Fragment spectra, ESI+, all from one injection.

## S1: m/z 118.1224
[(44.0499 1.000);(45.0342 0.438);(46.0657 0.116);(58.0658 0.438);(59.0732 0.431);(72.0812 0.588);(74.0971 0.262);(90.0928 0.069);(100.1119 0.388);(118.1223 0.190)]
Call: Level 2: N,N-Diethylethanolamine | C6H15NO | [M+H]+ | CCN(CC)CCO. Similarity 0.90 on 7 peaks. RT = 116.1 min.
Peaks: m/z 44.0499 C2H6N+; m/z 45.0342 C2H5O+; m/z 46.0657 C2H8N+; m/z 58.0658 C3H8N+; m/z 72.0812 C4H10N+; m/z 74.0971 C4H12N+; m/z 100.1119 C6H14N+; m/z 118.1223 precursor

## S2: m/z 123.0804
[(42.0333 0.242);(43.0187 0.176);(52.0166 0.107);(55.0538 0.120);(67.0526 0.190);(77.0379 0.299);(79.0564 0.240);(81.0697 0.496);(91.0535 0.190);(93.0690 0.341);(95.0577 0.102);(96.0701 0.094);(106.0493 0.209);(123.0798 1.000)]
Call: Ion formula C8H11O+; adduct and structure open. (p = 0.94). RT = 116.2 min.
Peaks: m/z 43.0187 C2H3O+; m/z 55.0538 C4H7+; m/z 77.0379 C6H5+; m/z 81.0697 C6H9+; m/z 91.0535 C7H7+; m/z 93.0690 C7H9+; m/z 123.0798 precursor

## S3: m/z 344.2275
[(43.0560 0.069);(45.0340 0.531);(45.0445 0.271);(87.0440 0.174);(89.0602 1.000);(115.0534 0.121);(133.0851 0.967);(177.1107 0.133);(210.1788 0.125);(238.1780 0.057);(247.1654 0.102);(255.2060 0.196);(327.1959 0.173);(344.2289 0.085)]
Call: C14H30O8, seen as [M+NH4]+; assigned to heptaethylene glycol, OCCOCCOCCOCCOCCOCCOCCO. (p = 0.94). RT = 116.2 min.
Structure candidates for C14H30O8 [M+NH4]+, most likely first: heptaethylene glycol, OCCOCCOCCOCCOCCOCCOCCO, p=0.94; other, p=0.06
Peaks: m/z 45.0340 C2H5O+; m/z 87.0440 C4H7O2+; m/z 89.0602 C4H9O2+; m/z 115.0534 C9H7+; m/z 133.0851 C6H13O3+; m/z 177.1107 C8H17O4+; m/z 344.2289 precursor

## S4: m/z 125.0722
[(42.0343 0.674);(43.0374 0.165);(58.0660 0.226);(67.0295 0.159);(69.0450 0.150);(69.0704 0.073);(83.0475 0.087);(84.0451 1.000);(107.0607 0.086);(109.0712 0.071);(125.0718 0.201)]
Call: Ion formula C6H9N2O+; adduct and structure open. (p = 0.91). RT = 116.3 min.
Peaks: m/z 42.0343 C2H4N+; m/z 67.0295 C3H3N2+; m/z 69.0450 C3H5N2+; m/z 69.0704 C5H9+; m/z 84.0451 C4H6NO+; m/z 107.0607 C6H7N2+; m/z 125.0718 precursor

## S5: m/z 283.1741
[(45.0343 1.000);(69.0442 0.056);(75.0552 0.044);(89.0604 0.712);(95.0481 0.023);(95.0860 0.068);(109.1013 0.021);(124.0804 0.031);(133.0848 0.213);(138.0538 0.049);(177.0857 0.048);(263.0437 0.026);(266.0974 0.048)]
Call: Hexaethylene glycol, OCCOCCOCCOCCOCCOCCO or a close isomer (C12H26O7, [M+H]+). (p = 0.94). RT = 116.3 min.
Structure candidates for C12H26O7 [M+H]+, most likely first: Hexaethylene glycol, OCCOCCOCCOCCOCCOCCO, p=0.47; other, p=0.53
Peaks: m/z 45.0343 C2H5O+; m/z 89.0604 C4H9O2+; m/z 95.0860 C7H11+; m/z 133.0848 C6H13O3+

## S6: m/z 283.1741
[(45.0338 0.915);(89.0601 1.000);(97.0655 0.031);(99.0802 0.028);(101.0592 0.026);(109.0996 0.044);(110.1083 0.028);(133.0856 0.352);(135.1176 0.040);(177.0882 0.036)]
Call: Hexaethylene glycol, OCCOCCOCCOCCOCCOCCO or a close isomer (C12H26O7, [M+H]+). (p = 0.94). RT = 116.3 min.
Structure candidates for C12H26O7 [M+H]+, most likely first: Hexaethylene glycol, OCCOCCOCCOCCOCCOCCO, p=0.48; other, p=0.52
Peaks: m/z 45.0338 C2H5O+; m/z 89.0601 C4H9O2+; m/z 133.0856 C6H13O3+

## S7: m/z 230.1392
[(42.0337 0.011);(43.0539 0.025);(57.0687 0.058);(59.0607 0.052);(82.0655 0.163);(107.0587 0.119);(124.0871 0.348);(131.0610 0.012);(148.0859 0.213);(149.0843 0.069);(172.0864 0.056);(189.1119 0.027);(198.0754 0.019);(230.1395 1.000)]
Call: Ion formula C12H16N5+; adduct and structure open. Class: Diazines. (p = 0.94). RT = 116.4 min.
Peaks: m/z 43.0539 C3H7+; m/z 59.0607 C2H7N2+; m/z 82.0655 C5H8N+; m/z 124.0871 C6H10N3+; m/z 148.0859 C8H10N3+; m/z 172.0864 C10H10N3+; m/z 230.1395 precursor

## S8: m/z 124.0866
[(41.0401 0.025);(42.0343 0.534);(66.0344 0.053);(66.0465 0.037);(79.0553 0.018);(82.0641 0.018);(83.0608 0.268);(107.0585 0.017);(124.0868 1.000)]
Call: Ion formula C6H10N3+; adduct and structure open. May be an in-source fragment. (p = 0.98). RT = 116.4 min.
Peaks: m/z 42.0343 C2H4N+; m/z 66.0344 C4H4N+; m/z 83.0608 C4H7N2+; m/z 124.0868 precursor

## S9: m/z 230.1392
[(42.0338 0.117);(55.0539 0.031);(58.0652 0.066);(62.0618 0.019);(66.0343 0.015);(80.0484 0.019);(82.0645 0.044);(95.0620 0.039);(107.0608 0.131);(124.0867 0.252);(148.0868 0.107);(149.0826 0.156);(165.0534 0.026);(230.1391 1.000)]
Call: Tentative composition C12H16N5+. (p = 0.62). RT = 116.4 min.
Peaks: m/z 42.0338 C2H4N+; m/z 55.0539 C4H7+; m/z 58.0652 C3H8N+; m/z 66.0343 C4H4N+; m/z 80.0484 C5H6N+; m/z 82.0645 C5H8N+; m/z 107.0608 C6H7N2+; m/z 124.0867 C6H10N3+; m/z 148.0868 C8H10N3+; m/z 149.0826 C7H9N4+; m/z 230.1391 precursor

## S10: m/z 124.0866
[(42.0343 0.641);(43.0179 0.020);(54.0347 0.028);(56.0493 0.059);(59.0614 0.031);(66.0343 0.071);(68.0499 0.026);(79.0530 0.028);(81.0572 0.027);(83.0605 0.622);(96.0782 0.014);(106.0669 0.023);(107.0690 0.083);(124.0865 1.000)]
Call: Ion formula C6H10N3+; adduct and structure open. (p = 1.00) Co-elutes with S9, which gives this ion as a fragment: possibly formed in the source. RT = 116.4 min.
Peaks: m/z 42.0343 C2H4N+; m/z 54.0347 C3H4N+; m/z 56.0493 C3H6N+; m/z 66.0343 C4H4N+; m/z 83.0605 C4H7N2+; m/z 124.0865 precursor

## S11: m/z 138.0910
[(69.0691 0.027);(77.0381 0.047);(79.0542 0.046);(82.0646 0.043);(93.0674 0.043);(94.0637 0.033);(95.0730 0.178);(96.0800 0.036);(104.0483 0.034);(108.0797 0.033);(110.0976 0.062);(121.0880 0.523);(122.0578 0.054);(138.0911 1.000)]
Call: Ion C8H12NO+, likely [M+H]+ of C8H11NO; structure open. (p = 0.73). RT = 116.5 min.
Structure candidates, most likely first: 2,4,6-Trimethylpyridine 1-oxide, Cc1cc(C)[n+]([O-])c(C)c1 as [M+H]+, p=0.25; 1-hydroxy-2,4,5-trimethylpyridin-1-ium, Cc1cc(C)[n+](O)cc1C as [M]+, p=0.13; 1-hydroxy-2,3,6-trimethylpyridin-1-ium, Cc1ccc(C)[n+](O)c1C as [M]+, p=0.09; 1-hydroxy-2,3,4-trimethylpyridin-1-ium, Cc1cc[n+](O)c(C)c1C as [M]+, p=0.07; 2,3,5-trimethyl-1-oxidopyridin-1-ium, Cc1cc(C)c(C)[n+]([O-])c1 as [M+H]+, p=0.04; other, p=0.42
Peaks: m/z 69.0691 C5H9+; m/z 77.0381 C6H5+; m/z 79.0542 C6H7+; m/z 82.0646 C5H8N+; m/z 96.0800 C6H10N+; m/z 104.0483 C7H6N+; m/z 108.0797 C7H10N+; m/z 121.0880 C8H11N+•; m/z 138.0911 precursor

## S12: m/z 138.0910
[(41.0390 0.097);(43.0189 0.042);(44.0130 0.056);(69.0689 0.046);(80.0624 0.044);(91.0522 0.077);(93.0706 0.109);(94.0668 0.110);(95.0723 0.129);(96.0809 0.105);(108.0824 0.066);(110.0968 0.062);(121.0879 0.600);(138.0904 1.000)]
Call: Ion C8H12NO+, likely [M+H]+ of C8H11NO; structure open. (p = 0.72). RT = 116.5 min.
Structure candidates, most likely first: 2,4,6-Trimethylpyridine 1-oxide, Cc1cc(C)[n+]([O-])c(C)c1 as [M+H]+, p=0.25; 1-hydroxy-2,4,5-trimethylpyridin-1-ium, Cc1cc(C)[n+](O)cc1C as [M]+, p=0.13; 1-hydroxy-2,3,6-trimethylpyridin-1-ium, Cc1ccc(C)[n+](O)c1C as [M]+, p=0.09; 1-hydroxy-2,3,4-trimethylpyridin-1-ium, Cc1cc[n+](O)c(C)c1C as [M]+, p=0.07; 2,3,5-trimethyl-1-oxidopyridin-1-ium, Cc1cc(C)c(C)[n+]([O-])c1 as [M+H]+, p=0.04; other, p=0.42
Peaks: m/z 41.0390 C3H5+; m/z 44.0130 CH2NO+; m/z 69.0689 C5H9+; m/z 93.0706 C7H9+; m/z 96.0809 C6H10N+; m/z 110.0968 C7H12N+; m/z 121.0879 C8H11N+•; m/z 138.0904 precursor

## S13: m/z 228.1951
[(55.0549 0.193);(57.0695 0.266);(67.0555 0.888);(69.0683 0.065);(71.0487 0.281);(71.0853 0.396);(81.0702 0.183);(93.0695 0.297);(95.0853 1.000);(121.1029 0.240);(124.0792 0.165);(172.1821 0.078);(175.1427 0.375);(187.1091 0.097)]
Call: Ion formula C13H26NO2+; adduct and structure open. (p = 0.99). RT = 116.6 min.
Peaks: m/z 55.0549 C4H7+; m/z 57.0695 C4H9+; m/z 71.0487 C4H7O+; m/z 71.0853 C5H11+; m/z 81.0702 C6H9+; m/z 93.0695 C7H9+; m/z 95.0853 C7H11+

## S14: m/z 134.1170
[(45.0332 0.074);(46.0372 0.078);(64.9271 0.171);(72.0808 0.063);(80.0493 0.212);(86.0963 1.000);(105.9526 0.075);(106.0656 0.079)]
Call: Ion C6H16NO2+, likely [M+H]+ of C6H15NO2; structure open. (p = 0.93). RT = 116.6 min.
Peaks: m/z 45.0332 C2H5O+; m/z 72.0808 C4H10N+; m/z 86.0963 C5H12N+

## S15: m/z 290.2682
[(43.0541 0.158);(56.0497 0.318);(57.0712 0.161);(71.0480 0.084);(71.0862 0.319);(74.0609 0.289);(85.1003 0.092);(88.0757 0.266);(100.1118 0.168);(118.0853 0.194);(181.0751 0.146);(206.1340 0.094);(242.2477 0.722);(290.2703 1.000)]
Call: Ion formula C16H36NO3+; adduct and structure open. (p = 0.99). RT = 116.6 min.
Structure candidates for C16H35NO3 [M+H]+, most likely first: N,N-bis(2-hydroxyethyl)dodecan-1-amine oxide, CCCCCCCCCCCC[N+]([O-])(CCO)CCO, p=0.52; other, p=0.48
Peaks: m/z 43.0541 C3H7+; m/z 56.0497 C3H6N+; m/z 71.0480 C4H7O+; m/z 71.0862 C5H11+; m/z 74.0609 C3H8NO+; m/z 85.1003 C6H13+; m/z 88.0757 C4H10NO+; m/z 100.1118 C6H14N+; m/z 118.0853 C5H12NO2+; m/z 242.2477 C15H32NO+; m/z 290.2703 precursor

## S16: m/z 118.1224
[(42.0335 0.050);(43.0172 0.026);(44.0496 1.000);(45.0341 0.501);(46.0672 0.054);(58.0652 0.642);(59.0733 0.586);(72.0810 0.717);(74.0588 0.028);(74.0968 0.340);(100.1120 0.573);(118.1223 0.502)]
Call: N,N-Diethylethanolamine, C6H15NO, [M+H]+, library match (level 2). SMILES CCN(CC)CCO. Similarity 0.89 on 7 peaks. RT = 116.6 min.
Peaks: m/z 44.0496 C2H6N+; m/z 45.0341 C2H5O+; m/z 58.0652 C3H8N+; m/z 72.0810 C4H10N+; m/z 74.0968 C4H12N+; m/z 100.1120 C6H14N+; m/z 118.1223 precursor

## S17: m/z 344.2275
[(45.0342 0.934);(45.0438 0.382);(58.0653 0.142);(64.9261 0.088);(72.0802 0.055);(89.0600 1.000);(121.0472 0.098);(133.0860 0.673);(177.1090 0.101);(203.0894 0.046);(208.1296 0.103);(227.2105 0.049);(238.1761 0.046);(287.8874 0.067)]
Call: C14H30O8, seen as [M+NH4]+; assigned to heptaethylene glycol, OCCOCCOCCOCCOCCOCCOCCO. (p = 0.95). RT = 116.8 min.
Structure candidates for C14H30O8 [M+NH4]+, most likely first: heptaethylene glycol, OCCOCCOCCOCCOCCOCCOCCO, p=0.95; other, p=0.05
Peaks: m/z 45.0342 C2H5O+; m/z 89.0600 C4H9O2+; m/z 133.0860 C6H13O3+

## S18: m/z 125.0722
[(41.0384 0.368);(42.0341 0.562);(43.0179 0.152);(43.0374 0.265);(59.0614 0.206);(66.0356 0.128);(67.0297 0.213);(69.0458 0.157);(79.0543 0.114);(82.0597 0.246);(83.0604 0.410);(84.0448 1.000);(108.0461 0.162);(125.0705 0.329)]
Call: Ion formula C6H9N2O+; adduct and structure open. (p = 0.91). RT = 116.9 min.
Peaks: m/z 41.0384 C3H5+; m/z 42.0341 C2H4N+; m/z 43.0179 C2H3O+; m/z 67.0297 C3H3N2+; m/z 83.0604 C4H7N2+; m/z 84.0448 C4H6NO+; m/z 125.0705 precursor

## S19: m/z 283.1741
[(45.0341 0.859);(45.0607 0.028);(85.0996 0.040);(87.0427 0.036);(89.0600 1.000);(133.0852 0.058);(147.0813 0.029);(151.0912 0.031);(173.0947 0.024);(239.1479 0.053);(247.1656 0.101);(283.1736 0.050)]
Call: Hexaethylene glycol, OCCOCCOCCOCCOCCOCCO or a close isomer (C12H26O7, [M+H]+). (p = 0.93). RT = 116.9 min.
Structure candidates for C12H26O7 [M+H]+, most likely first: Hexaethylene glycol, OCCOCCOCCOCCOCCOCCO, p=0.47; other, p=0.53
Peaks: m/z 45.0341 C2H5O+; m/z 89.0600 C4H9O2+; m/z 133.0852 C6H13O3+; m/z 239.1479 C10H23O6+; m/z 283.1736 precursor

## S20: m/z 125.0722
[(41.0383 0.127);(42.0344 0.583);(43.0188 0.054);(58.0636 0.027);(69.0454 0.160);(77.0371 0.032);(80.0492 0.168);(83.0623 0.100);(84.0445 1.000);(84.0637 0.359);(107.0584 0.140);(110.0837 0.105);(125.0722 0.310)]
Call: Ion formula C6H9N2O+; adduct and structure open. (p = 0.91). RT = 116.9 min.
Peaks: m/z 41.0383 C3H5+; m/z 42.0344 C2H4N+; m/z 69.0454 C3H5N2+; m/z 80.0492 C5H6N+; m/z 84.0445 C4H6NO+

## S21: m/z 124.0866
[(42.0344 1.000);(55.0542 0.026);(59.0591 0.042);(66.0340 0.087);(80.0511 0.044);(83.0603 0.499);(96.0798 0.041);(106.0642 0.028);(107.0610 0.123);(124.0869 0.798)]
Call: Ion formula C6H10N3+; adduct and structure open. May be an in-source fragment. (p = 1.00). RT = 117.0 min.
Peaks: m/z 42.0344 C2H4N+; m/z 66.0340 C4H4N+; m/z 83.0603 C4H7N2+; m/z 107.0610 C6H7N2+; m/z 124.0869 precursor

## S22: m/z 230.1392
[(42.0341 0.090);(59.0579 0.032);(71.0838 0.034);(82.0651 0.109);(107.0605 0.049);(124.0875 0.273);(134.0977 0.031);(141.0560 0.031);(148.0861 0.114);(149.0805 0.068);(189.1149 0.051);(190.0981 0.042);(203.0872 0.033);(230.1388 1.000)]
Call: Ion formula C12H16N5+; adduct and structure open. (p = 0.94). RT = 117.0 min.
Peaks: m/z 42.0341 C2H4N+; m/z 82.0651 C5H8N+; m/z 107.0605 C6H7N2+; m/z 124.0875 C6H10N3+; m/z 141.0560 C10H7N+•; m/z 148.0861 C8H10N3+; m/z 230.1388 precursor

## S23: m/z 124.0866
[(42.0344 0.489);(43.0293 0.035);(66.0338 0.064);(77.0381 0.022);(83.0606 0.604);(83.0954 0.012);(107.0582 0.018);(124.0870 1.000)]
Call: Ion formula C6H10N3+; adduct and structure open. May be an in-source fragment. (p = 1.00). RT = 117.0 min.
Peaks: m/z 42.0344 C2H4N+; m/z 66.0338 C4H4N+; m/z 83.0606 C4H7N2+; m/z 124.0870 precursor

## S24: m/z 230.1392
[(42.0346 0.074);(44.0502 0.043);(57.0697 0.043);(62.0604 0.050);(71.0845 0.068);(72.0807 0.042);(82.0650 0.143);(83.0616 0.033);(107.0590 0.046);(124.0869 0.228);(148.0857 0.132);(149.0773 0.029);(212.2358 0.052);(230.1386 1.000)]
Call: Ion formula C12H16N5+; adduct and structure open. (p = 0.94). RT = 117.0 min.
Peaks: m/z 42.0346 C2H4N+; m/z 44.0502 C2H6N+; m/z 57.0697 C4H9+; m/z 71.0845 C5H11+; m/z 72.0807 C4H10N+; m/z 82.0650 C5H8N+; m/z 124.0869 C6H10N3+; m/z 148.0857 C8H10N3+; m/z 230.1386 precursor

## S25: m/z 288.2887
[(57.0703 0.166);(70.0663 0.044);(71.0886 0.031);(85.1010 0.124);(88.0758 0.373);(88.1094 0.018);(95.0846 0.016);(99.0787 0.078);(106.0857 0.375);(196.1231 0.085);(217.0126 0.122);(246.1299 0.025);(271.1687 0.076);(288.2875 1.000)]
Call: Ion formula C17H38NO2+; adduct and structure open. (p = 1.00). RT = 117.0 min.
Peaks: m/z 57.0703 C4H9+; m/z 85.1010 C6H13+; m/z 95.0846 C7H11+; m/z 288.2875 precursor

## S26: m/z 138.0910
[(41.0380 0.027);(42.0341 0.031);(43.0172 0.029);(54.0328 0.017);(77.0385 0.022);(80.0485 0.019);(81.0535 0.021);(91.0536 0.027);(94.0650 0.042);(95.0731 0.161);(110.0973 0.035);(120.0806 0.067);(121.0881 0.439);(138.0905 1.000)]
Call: Ion C8H12NO+, likely [M+H]+ of C8H11NO; structure open. (p = 0.74). RT = 117.1 min.
Structure candidates, most likely first: 2,4,6-Trimethylpyridine 1-oxide, Cc1cc(C)[n+]([O-])c(C)c1 as [M+H]+, p=0.25; 1-hydroxy-2,4,5-trimethylpyridin-1-ium, Cc1cc(C)[n+](O)cc1C as [M]+, p=0.13; 1-hydroxy-2,3,6-trimethylpyridin-1-ium, Cc1ccc(C)[n+](O)c1C as [M]+, p=0.09; 1-hydroxy-2,3,4-trimethylpyridin-1-ium, Cc1cc[n+](O)c(C)c1C as [M]+, p=0.07; 2,3,5-trimethyl-1-oxidopyridin-1-ium, Cc1cc(C)c(C)[n+]([O-])c1 as [M+H]+, p=0.04; other, p=0.42
Peaks: m/z 41.0380 C3H5+; m/z 42.0341 C2H4N+; m/z 43.0172 C2H3O+; m/z 77.0385 C6H5+; m/z 80.0485 C5H6N+; m/z 91.0536 C7H7+; m/z 94.0650 C6H8N+; m/z 120.0806 C8H10N+; m/z 121.0881 C8H11N+•; m/z 138.0905 precursor

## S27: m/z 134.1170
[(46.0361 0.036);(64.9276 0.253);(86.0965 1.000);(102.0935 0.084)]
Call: Ion C6H16NO2+, likely [M+H]+ of C6H15NO2; structure open. (p = 0.95). RT = 117.1 min.
Peaks: m/z 86.0965 C5H12N+

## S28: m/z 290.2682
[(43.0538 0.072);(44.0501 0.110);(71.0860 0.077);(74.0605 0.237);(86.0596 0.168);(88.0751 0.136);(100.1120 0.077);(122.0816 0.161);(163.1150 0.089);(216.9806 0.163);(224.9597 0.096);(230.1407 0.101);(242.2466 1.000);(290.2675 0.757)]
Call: Ion formula C16H36NO3+; adduct and structure open. (p = 0.99). RT = 117.2 min.
Structure candidates for C16H35NO3 [M+H]+, most likely first: N,N-bis(2-hydroxyethyl)dodecan-1-amine oxide, CCCCCCCCCCCC[N+]([O-])(CCO)CCO, p=0.55; other, p=0.45
Peaks: m/z 43.0538 C3H7+; m/z 44.0501 C2H6N+; m/z 71.0860 C5H11+; m/z 74.0605 C3H8NO+; m/z 86.0596 C4H8NO+; m/z 88.0751 C4H10NO+; m/z 100.1120 C6H14N+; m/z 122.0816 C4H12NO3+; m/z 242.2466 C15H32NO+; m/z 290.2675 precursor

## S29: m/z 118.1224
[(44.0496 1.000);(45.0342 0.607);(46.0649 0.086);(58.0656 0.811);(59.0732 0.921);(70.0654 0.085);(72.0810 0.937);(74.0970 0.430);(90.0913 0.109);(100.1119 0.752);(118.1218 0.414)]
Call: Level 2: N,N-Diethylethanolamine | C6H15NO | [M+H]+ | CCN(CC)CCO. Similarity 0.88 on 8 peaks. RT = 117.2 min.
Peaks: m/z 44.0496 C2H6N+; m/z 45.0342 C2H5O+; m/z 46.0649 C2H8N+; m/z 58.0656 C3H8N+; m/z 70.0654 C4H8N+; m/z 72.0810 C4H10N+; m/z 74.0970 C4H12N+; m/z 100.1119 C6H14N+; m/z 118.1218 precursor

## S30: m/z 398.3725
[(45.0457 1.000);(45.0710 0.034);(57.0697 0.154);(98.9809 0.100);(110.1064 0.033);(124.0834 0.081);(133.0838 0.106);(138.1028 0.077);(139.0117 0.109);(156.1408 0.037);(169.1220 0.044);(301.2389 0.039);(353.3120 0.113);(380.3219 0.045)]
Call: Unknown. RT = 117.3 min

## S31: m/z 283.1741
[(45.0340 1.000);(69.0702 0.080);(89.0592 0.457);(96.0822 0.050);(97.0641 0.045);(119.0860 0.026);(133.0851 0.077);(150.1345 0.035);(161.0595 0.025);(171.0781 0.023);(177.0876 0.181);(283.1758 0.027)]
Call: Hexaethylene glycol, OCCOCCOCCOCCOCCOCCO or a close isomer (C12H26O7, [M+H]+). (p = 0.94). RT = 117.4 min.
Structure candidates for C12H26O7 [M+H]+, most likely first: Hexaethylene glycol, OCCOCCOCCOCCOCCOCCO, p=0.48; other, p=0.52
Peaks: m/z 45.0340 C2H5O+; m/z 69.0702 C5H9+; m/z 89.0592 C4H9O2+; m/z 97.0641 C6H9O+; m/z 133.0851 C6H13O3+; m/z 283.1758 precursor

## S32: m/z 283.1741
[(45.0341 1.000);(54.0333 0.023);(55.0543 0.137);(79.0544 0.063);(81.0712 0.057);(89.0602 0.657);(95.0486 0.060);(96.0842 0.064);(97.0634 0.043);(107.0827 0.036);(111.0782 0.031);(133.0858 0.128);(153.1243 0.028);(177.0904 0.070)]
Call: Hexaethylene glycol, OCCOCCOCCOCCOCCOCCO or a close isomer (C12H26O7, [M+H]+). (p = 0.93). RT = 117.5 min.
Structure candidates for C12H26O7 [M+H]+, most likely first: Hexaethylene glycol, OCCOCCOCCOCCOCCOCCO, p=0.47; other, p=0.53
Peaks: m/z 45.0341 C2H5O+; m/z 55.0543 C4H7+; m/z 79.0544 C6H7+; m/z 89.0602 C4H9O2+; m/z 95.0486 C6H7O+; m/z 133.0858 C6H13O3+

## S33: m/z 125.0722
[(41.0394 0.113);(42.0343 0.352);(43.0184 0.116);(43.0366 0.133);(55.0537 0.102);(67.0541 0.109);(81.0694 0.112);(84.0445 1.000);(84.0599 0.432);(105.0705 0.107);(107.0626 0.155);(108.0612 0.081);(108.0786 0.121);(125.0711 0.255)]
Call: Ion formula C6H9N2O+; adduct and structure open. (p = 0.91). RT = 117.5 min.
Peaks: m/z 41.0394 C3H5+; m/z 42.0343 C2H4N+; m/z 43.0184 C2H3O+; m/z 55.0537 C4H7+; m/z 67.0541 C5H7+; m/z 84.0445 C4H6NO+; m/z 125.0711 precursor

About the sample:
Species: Homo sapiens
Mass spectrometer: 6545 Q-TOF LC/MS
Project: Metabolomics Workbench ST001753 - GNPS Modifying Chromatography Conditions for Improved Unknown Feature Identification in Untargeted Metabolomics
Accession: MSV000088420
